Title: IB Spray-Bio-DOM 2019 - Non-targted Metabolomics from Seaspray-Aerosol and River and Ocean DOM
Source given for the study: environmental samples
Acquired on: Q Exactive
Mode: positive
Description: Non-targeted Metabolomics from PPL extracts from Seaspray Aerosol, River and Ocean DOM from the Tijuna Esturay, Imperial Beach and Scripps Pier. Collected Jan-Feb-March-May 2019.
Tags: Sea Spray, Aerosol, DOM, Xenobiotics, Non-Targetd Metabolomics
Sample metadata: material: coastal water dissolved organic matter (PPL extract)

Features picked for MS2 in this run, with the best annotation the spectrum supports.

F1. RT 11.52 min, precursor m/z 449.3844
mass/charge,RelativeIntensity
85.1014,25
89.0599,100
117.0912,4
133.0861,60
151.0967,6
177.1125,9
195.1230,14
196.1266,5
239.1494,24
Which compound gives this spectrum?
Ion formula C25H53O6+; adduct and structure open.
Annotated peaks: m/z 85.1014 C6H13+ | m/z 117.0912 C6H13O2+ | m/z 151.0967 C6H15O4+ | m/z 195.1230 C8H19O5+ | m/z 239.1494 C10H23O6+

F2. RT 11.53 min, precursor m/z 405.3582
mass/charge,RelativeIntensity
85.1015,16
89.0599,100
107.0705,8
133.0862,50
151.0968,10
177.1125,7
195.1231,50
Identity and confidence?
Ion formula C23H49O5+; adduct and structure open.
Annotated peaks: m/z 85.1015 C6H13+ | m/z 107.0705 C4H11O3+ | m/z 151.0968 C6H15O4+ | m/z 195.1231 C8H19O5+

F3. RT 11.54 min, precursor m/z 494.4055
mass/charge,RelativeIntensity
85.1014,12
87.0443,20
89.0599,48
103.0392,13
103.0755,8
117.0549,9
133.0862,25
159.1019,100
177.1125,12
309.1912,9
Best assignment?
Ion C26H56NO7+, likely [M+NH4]+ of C26H52O7; structure open.
Annotated peaks: m/z 85.1014 C6H13+ | m/z 87.0443 C4H7O2+ | m/z 103.0392 C4H7O3+ | m/z 103.0755 C5H11O2+ | m/z 117.0549 C5H9O3+ | m/z 159.1019 C8H15O3+ | m/z 309.1912 C14H29O7+ (C12H27N lost)

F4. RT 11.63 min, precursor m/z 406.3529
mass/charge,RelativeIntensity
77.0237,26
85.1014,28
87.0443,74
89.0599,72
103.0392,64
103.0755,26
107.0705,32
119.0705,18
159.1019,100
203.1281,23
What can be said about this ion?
Ion C22H48NO5+, likely [M+NH4]+ of C22H44O5; structure open.
Annotated peaks: m/z 77.0237 C2H5O3+ | m/z 85.1014 C6H13+ | m/z 87.0443 C4H7O2+ | m/z 103.0392 C4H7O3+ | m/z 103.0755 C5H11O2+ | m/z 107.0705 C4H11O3+ | m/z 119.0705 C5H11O3+ | m/z 159.1019 C8H15O3+ | m/z 203.1281 C10H19O4+

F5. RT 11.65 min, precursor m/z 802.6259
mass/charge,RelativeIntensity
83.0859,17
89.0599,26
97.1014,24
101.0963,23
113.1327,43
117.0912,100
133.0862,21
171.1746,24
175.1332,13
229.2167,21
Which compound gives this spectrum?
Ion C41H88NO13+, likely [M+NH4]+ of C41H84O13; structure open.
Annotated peaks: m/z 83.0859 C6H11+ | m/z 89.0599 C4H9O2+ | m/z 97.1014 C7H13+ | m/z 101.0963 C6H13O+ | m/z 113.1327 C8H17+ | m/z 117.0912 C6H13O2+ | m/z 171.1746 C11H23O+ | m/z 175.1332 C9H19O3+ | m/z 229.2167 C14H29O2+
Possible structures for C41H84O13 [M+NH4]+ (probability): CCCCCCCCOCC(C)OCC(C)OCC(C)OCC(C)OCC(C)OCC(C)OCC(C)OCC(C)OCC(C)OCCOCCOCCO (in silico), p=10% | none of these, p=90%

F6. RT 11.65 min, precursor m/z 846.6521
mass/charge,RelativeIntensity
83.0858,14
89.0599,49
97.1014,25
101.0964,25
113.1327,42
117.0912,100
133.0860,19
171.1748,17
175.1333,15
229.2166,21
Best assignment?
Ion C43H92NO14+, likely [M+NH4]+ of C43H88O14; structure open.
Annotated peaks: m/z 83.0858 C6H11+ | m/z 89.0599 C4H9O2+ | m/z 97.1014 C7H13+ | m/z 101.0964 C6H13O+ | m/z 113.1327 C8H17+ | m/z 117.0912 C6H13O2+ | m/z 171.1748 C11H23O+ | m/z 175.1333 C9H19O3+ | m/z 229.2166 C14H29O2+

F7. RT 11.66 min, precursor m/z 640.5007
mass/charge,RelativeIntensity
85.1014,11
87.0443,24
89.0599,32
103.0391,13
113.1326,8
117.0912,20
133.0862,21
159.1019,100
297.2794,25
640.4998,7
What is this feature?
Ion C33H70NO10+, likely [M+NH4]+ of C33H66O10; structure open.
Annotated peaks: m/z 85.1014 C6H13+ | m/z 87.0443 C4H7O2+ | m/z 89.0599 C4H9O2+ | m/z 103.0391 C4H7O3+ | m/z 113.1326 C8H17+ | m/z 117.0912 C6H13O2+ | m/z 159.1019 C8H15O3+ | m/z 297.2794 C19H37O2+ | m/z 640.4998 C33H70NO10+ precursor

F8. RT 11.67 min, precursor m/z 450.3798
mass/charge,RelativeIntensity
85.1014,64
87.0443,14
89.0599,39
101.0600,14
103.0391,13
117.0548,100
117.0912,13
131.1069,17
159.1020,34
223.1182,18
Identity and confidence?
Ion C24H52NO6+, likely [M+NH4]+ of C24H48O6; structure open.
Annotated peaks: m/z 85.1014 C6H13+ | m/z 87.0443 C4H7O2+ | m/z 101.0600 C5H9O2+ | m/z 103.0391 C4H7O3+ | m/z 117.0548 C5H9O3+ | m/z 117.0912 C6H13O2+ | m/z 131.1069 C7H15O2+ | m/z 159.1020 C8H15O3+ | m/z 223.1182 C9H19O6+

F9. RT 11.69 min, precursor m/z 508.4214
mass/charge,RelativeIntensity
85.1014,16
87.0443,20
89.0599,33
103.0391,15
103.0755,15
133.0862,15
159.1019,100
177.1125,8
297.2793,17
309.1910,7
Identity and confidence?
Ion C27H58NO7+, likely [M+NH4]+ of C27H54O7; structure open.
Annotated peaks: m/z 85.1014 C6H13+ | m/z 87.0443 C4H7O2+ | m/z 103.0391 C4H7O3+ | m/z 103.0755 C5H11O2+ | m/z 159.1019 C8H15O3+ | m/z 309.1910 C14H29O7+ (C13H29N lost)

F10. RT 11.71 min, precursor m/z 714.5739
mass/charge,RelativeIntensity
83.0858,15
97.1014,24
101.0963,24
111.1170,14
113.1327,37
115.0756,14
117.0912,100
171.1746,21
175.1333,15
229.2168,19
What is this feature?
Ion C37H80NO11+, likely [M+NH4]+ of C37H76O11; structure open. Class: Organooxygen compounds.
Annotated peaks: m/z 83.0858 C6H11+ | m/z 97.1014 C7H13+ | m/z 101.0963 C6H13O+ | m/z 111.1170 C8H15+ | m/z 113.1327 C8H17+ | m/z 115.0756 C6H11O2+ | m/z 117.0912 C6H13O2+ | m/z 171.1746 C11H23O+ | m/z 175.1333 C9H19O3+ | m/z 229.2168 C14H29O2+

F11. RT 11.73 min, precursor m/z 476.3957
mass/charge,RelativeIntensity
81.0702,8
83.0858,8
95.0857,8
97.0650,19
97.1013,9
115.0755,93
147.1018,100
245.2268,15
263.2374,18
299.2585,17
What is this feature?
Ion C26H54NO6+, likely [M+NH4]+ of C26H50O6; structure open.
Annotated peaks: m/z 81.0702 C6H9+ | m/z 83.0858 C6H11+ | m/z 95.0857 C7H11+ | m/z 97.0650 C6H9O+ | m/z 97.1013 C7H13+ | m/z 115.0755 C6H11O2+ | m/z 147.1018 C7H15O3+ | m/z 245.2268 C18H29+ | m/z 299.2585 C18H35O3+ (C8H19NO3 lost)

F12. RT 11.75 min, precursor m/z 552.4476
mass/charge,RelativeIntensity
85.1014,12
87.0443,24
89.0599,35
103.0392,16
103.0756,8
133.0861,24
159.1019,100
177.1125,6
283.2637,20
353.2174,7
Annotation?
Ion C29H62NO8+, likely [M+NH4]+ of C29H58O8; structure open.
Annotated peaks: m/z 85.1014 C6H13+ | m/z 87.0443 C4H7O2+ | m/z 103.0392 C4H7O3+ | m/z 103.0756 C5H11O2+ | m/z 159.1019 C8H15O3+ | m/z 283.2637 C18H35O2+ | m/z 353.2174 C16H33O8+ (C13H29N lost)

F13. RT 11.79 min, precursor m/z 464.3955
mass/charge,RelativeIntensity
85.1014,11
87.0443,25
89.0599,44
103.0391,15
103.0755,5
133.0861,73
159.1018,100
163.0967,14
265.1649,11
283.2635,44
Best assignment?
Ion C25H54NO6+, likely [M+NH4]+ of C25H50O6; structure open.
Annotated peaks: m/z 85.1014 C6H13+ | m/z 87.0443 C4H7O2+ | m/z 103.0391 C4H7O3+ | m/z 103.0755 C5H11O2+ | m/z 159.1018 C8H15O3+ | m/z 163.0967 C7H15O4+ | m/z 265.1649 C12H25O6+ (C13H29N lost)
Possible structures for C25H50O6 [M+NH4]+ (probability): CCCCCCCCCCCCCOCCOCCOCCOCC(=O)OCCCC (in silico), p=10% | none of these, p=90%

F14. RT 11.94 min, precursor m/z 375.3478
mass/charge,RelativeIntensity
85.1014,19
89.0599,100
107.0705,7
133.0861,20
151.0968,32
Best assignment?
Ion C22H47O4+, likely [M+H]+ of C22H46O4; structure open.
Annotated peaks: m/z 85.1014 C6H13+ | m/z 107.0705 C4H11O3+ | m/z 151.0968 C6H15O4+
Possible structures for C22H46O4 [M+H]+ (probability): 2-[2-(2-hexadecoxyethoxy)ethoxy]ethanol, CCCCCCCCCCCCCCCCOCCOCCOCCO, p=46% | none of these, p=54%

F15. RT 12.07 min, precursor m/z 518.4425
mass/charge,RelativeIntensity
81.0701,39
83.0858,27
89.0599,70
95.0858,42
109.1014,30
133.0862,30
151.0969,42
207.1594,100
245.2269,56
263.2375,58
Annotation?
Ion C29H60NO6+, likely [M+NH4]+ of C29H56O6; structure open.
Annotated peaks: m/z 81.0701 C6H9+ | m/z 83.0858 C6H11+ | m/z 95.0858 C7H11+ | m/z 109.1014 C8H13+ | m/z 151.0969 C6H15O4+ | m/z 207.1594 C10H23O4+ | m/z 245.2269 C18H29+ | m/z 263.2375 C18H31O+

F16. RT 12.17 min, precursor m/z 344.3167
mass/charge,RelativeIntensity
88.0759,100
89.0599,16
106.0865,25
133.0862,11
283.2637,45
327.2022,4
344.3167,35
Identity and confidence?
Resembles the [M+H]+ spectrum of GABA-C16:0 (CCCCCCCCCCCCCCCC(=O)NCCCC(=O)O, m/z 342.3003); the precursor differs by +H2. (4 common, 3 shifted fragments) Formula C20H41NO3, [M+H]+. Suggests two more hydrogens (a reduced form). Treat the relationship as a lead only.
Annotated peaks: m/z 88.0759 C4H10NO+ | m/z 106.0865 C4H12NO2+ | m/z 344.3167 C20H42NO3+ precursor

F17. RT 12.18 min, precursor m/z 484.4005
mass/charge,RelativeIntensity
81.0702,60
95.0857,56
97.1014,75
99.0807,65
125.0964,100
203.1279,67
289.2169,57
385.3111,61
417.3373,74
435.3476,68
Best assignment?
Tentative composition C28H54NO5+.
Annotated peaks: m/z 81.0702 C6H9+ | m/z 95.0857 C7H11+ | m/z 97.1014 C7H13+ | m/z 99.0807 C6H11O+ | m/z 125.0964 C8H13O+ | m/z 203.1279 C10H19O4+ | m/z 385.3111 C26H41O2+ (C2H13NO3 lost) | m/z 417.3373 C27H45O3+ (CH9NO2 lost) | m/z 435.3476 C27H47O4+ (CH7NO lost)

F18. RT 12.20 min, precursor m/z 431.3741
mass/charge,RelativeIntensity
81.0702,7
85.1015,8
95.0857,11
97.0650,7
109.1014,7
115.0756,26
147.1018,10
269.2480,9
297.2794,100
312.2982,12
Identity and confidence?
Ion C25H51O5+, likely [M+H]+ of C25H50O5; structure open.
Annotated peaks: m/z 81.0702 C6H9+ | m/z 85.1015 C6H13+ | m/z 95.0857 C7H11+ | m/z 97.0650 C6H9O+ | m/z 109.1014 C8H13+ | m/z 115.0756 C6H11O2+ | m/z 147.1018 C7H15O3+ | m/z 269.2480 C17H33O2+ (C8H18O3 lost) | m/z 297.2794 C19H37O2+ (C6H14O3 lost)
Possible structures for C25H50O5 [M+H]+ (probability): CCCCCCCCCCCCCCCC(=O)OCC(C)OCC(C)OCC(C)O (in silico), p=14% | CCCCCCCCCCCCCCCC(=O)OC(C)COC(C)COC(C)CO, p=8% | none of these, p=78%

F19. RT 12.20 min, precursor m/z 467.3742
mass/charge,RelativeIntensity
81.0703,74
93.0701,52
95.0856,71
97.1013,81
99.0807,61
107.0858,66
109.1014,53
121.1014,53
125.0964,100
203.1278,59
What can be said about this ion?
Tentative composition C28H51O5+.
Annotated peaks: m/z 81.0703 C6H9+ | m/z 93.0701 C7H9+ | m/z 95.0856 C7H11+ | m/z 97.1013 C7H13+ | m/z 99.0807 C6H11O+ | m/z 107.0858 C8H11+ | m/z 109.1014 C8H13+ | m/z 121.1014 C9H13+ | m/z 125.0964 C8H13O+ | m/z 203.1278 C10H19O4+

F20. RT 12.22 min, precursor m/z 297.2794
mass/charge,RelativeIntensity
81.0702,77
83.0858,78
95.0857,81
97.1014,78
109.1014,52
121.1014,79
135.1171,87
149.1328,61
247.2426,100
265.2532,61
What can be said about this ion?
Ion formula C19H37O2+; adduct and structure open. Class: Fatty Acyls. Co-elutes with F18, which gives this ion as a fragment: possibly formed in the source.
Annotated peaks: m/z 81.0702 C6H9+ | m/z 83.0858 C6H11+ | m/z 95.0857 C7H11+ | m/z 97.1014 C7H13+ | m/z 109.1014 C8H13+ (C11H24O2 lost) | m/z 121.1014 C9H13+ (C10H24O2 lost) | m/z 135.1171 C10H15+ (C9H22O2 lost) | m/z 149.1328 C11H17+ (C8H20O2 lost) | m/z 247.2426 C18H31+ (CH6O2 lost) | m/z 265.2532 C18H33O+ (CH4O lost)

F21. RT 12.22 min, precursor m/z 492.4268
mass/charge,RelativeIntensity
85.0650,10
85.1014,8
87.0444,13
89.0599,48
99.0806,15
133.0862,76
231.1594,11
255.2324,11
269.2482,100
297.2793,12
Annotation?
Tentative composition C27H58NO6+.
Annotated peaks: m/z 85.0650 C5H9O+ | m/z 85.1014 C6H13+ | m/z 87.0444 C4H7O2+ | m/z 99.0806 C6H11O+ | m/z 231.1594 C12H23O4+ | m/z 255.2324 C16H31O2+ | m/z 269.2482 C17H33O2+

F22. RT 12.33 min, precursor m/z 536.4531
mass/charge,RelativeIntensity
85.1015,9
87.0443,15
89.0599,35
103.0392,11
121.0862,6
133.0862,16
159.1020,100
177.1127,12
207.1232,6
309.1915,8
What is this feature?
Tentative composition C29H62NO7+. This ion alone may not settle the call.
Annotated peaks: m/z 85.1015 C6H13+ | m/z 87.0443 C4H7O2+ | m/z 103.0392 C4H7O3+ | m/z 121.0862 C5H13O3+ | m/z 159.1020 C8H15O3+ | m/z 207.1232 C9H19O5+ | m/z 309.1915 C14H29O7+

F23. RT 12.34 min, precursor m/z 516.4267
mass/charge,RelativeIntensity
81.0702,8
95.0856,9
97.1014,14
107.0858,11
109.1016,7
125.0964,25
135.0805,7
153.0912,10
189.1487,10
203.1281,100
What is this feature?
Ion C29H58NO6+, likely [M+NH4]+ of C29H54O6; structure open.
Annotated peaks: m/z 81.0702 C6H9+ | m/z 95.0856 C7H11+ | m/z 97.1014 C7H13+ | m/z 107.0858 C8H11+ | m/z 109.1016 C8H13+ | m/z 125.0964 C8H13O+ | m/z 135.0805 C9H11O+ | m/z 153.0912 C9H13O2+ | m/z 189.1487 C10H21O3+ | m/z 203.1281 C10H19O4+

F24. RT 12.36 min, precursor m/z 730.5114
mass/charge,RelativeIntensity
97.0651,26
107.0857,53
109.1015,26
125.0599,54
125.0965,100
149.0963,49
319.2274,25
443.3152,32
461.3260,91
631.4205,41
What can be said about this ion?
Ion C39H72NO11+, likely [M+NH4]+ of C39H68O11; structure open.
Annotated peaks: m/z 97.0651 C6H9O+ | m/z 107.0857 C8H11+ | m/z 109.1015 C8H13+ | m/z 125.0599 C7H9O2+ | m/z 125.0965 C8H13O+ | m/z 149.0963 C10H13O+ | m/z 319.2274 C20H31O3+ | m/z 631.4205 C37H59O8+ (C2H13NO3 lost)

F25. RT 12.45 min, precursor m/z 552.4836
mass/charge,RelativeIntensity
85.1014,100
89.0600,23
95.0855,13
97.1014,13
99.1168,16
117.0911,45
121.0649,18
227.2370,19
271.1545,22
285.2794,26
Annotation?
Ion C30H66NO7+, likely [M+NH4]+ of C30H62O7; structure open.
Annotated peaks: m/z 85.1014 C6H13+ | m/z 95.0855 C7H11+ | m/z 97.1014 C7H13+ | m/z 99.1168 C7H15+ | m/z 117.0911 C6H13O2+ | m/z 121.0649 C8H9O+ | m/z 227.2370 C15H31O+ | m/z 285.2794 C18H37O2+
Possible structures for C30H62O7 [M+NH4]+ (probability): CCCCCCCCCCCCOCC(C)OCC(C)OCC(C)OCC(C)OCC(C)OCC(C)O, p=53% | none of these, p=47%

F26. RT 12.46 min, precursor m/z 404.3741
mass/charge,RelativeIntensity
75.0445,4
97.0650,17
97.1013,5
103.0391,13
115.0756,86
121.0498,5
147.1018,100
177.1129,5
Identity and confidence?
Formula only (level 4): ion C23H50NO4+; adduct uncertain.
Annotated peaks: m/z 75.0445 C3H7O2+ | m/z 97.0650 C6H9O+ | m/z 97.1013 C7H13+ | m/z 103.0391 C4H7O3+ | m/z 115.0756 C6H11O2+ | m/z 121.0498 C4H9O4+ | m/z 147.1018 C7H15O3+

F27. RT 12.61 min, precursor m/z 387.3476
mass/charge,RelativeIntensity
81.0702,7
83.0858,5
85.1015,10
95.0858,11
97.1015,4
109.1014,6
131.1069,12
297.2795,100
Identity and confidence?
Ion C23H47O4+, likely [M+H]+ of C23H46O4; structure open. Class: Fatty Acyls.
Annotated peaks: m/z 81.0702 C6H9+ | m/z 83.0858 C6H11+ | m/z 85.1015 C6H13+ | m/z 95.0858 C7H11+ | m/z 97.1015 C7H13+ | m/z 109.1014 C8H13+ | m/z 131.1069 C7H15O2+ | m/z 297.2795 C19H37O2+ (C4H10O2 lost)

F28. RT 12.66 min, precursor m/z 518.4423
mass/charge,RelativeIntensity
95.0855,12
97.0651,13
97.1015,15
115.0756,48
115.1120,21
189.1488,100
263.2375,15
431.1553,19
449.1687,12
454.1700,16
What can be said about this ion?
Ion C29H60NO6+, likely [M+NH4]+ of C29H56O6; structure open.
Annotated peaks: m/z 95.0855 C7H11+ | m/z 97.0651 C6H9O+ | m/z 97.1015 C7H13+ | m/z 115.0756 C6H11O2+ | m/z 115.1120 C7H15O+ | m/z 189.1488 C10H21O3+ | m/z 263.2375 C18H31O+

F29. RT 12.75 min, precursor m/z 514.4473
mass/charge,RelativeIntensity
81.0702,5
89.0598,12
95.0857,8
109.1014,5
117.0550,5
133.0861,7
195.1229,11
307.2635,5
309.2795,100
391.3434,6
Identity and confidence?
Tentative composition C30H60NO5+.
Annotated peaks: m/z 81.0702 C6H9+ | m/z 95.0857 C7H11+ | m/z 109.1014 C8H13+ | m/z 117.0550 C5H9O3+ | m/z 195.1229 C8H19O5+ | m/z 309.2795 C20H37O2+ | m/z 391.3434 C22H47O5+ (C8H13N lost)

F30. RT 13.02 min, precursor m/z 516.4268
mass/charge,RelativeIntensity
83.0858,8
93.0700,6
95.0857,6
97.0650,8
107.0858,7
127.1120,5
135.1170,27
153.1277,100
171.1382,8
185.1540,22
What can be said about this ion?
Ion C29H58NO6+, likely [M+NH4]+ of C29H54O6; structure open.
Annotated peaks: m/z 83.0858 C6H11+ | m/z 93.0700 C7H9+ | m/z 95.0857 C7H11+ | m/z 97.0650 C6H9O+ | m/z 107.0858 C8H11+ | m/z 127.1120 C8H15O+ | m/z 135.1170 C10H15+ | m/z 153.1277 C10H17O+ | m/z 171.1382 C10H19O2+ | m/z 185.1540 C11H21O2+
